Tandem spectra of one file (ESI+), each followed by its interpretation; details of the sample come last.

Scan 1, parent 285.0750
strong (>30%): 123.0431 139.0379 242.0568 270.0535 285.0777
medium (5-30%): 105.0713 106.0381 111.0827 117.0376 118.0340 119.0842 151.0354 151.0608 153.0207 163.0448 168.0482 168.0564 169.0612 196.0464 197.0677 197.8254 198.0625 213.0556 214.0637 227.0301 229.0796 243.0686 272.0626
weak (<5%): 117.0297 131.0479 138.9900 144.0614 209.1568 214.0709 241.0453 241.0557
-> The ion is C16H13O5+. Estimated probability 0.99. RT 20 s. CE 20.
Annotated peaks: m/z 285.0777 C16H13O5+ precursor | m/z 270.0535 C15H10O5+• | m/z 242.0568 C14H10O4+• | m/z 213.0556 C13H9O3+ | m/z 168.0564 C12H8O+• | m/z 123.0431 C7H7O2+

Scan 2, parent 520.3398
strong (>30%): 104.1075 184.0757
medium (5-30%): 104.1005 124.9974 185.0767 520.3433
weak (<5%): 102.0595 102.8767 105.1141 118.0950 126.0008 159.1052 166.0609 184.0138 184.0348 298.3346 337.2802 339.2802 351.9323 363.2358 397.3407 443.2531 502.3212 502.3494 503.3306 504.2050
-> LPC 18:2, C26H50NO7P, [M+H]+ (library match). Class: lysophosphatidylcholine. RT 99 s. CE 20.
Annotated peaks: m/z 520.3433 C26H51NO7P+ precursor | m/z 184.0757 C12H10NO+ | m/z 104.1075 C5H14NO+

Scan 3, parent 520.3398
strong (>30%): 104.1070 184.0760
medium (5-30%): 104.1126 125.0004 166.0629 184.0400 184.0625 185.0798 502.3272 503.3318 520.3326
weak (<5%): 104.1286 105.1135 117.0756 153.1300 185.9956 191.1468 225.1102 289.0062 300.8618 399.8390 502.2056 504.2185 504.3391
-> Level 3: C26H50NO7P | [M+H]+ | LPC 18:2 or isomer. The chain is known only by its carbons and double bonds. RT 99 s. CE 20.
Annotated peaks: m/z 502.3272 C26H49NO6P+ | m/z 184.0760 C12H10NO+ | m/z 166.0629 C5H13NO3P+ | m/z 125.0004 C2H6O4P+ | m/z 104.1070 C5H14NO+

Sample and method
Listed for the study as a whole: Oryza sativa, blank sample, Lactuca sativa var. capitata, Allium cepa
Acquired on: Waters Xevo G2 Q-Tof
This injection: organism: Glycine max; biomaterial provider: NARO Genebank; bio material: MAFF:JP27603
Title: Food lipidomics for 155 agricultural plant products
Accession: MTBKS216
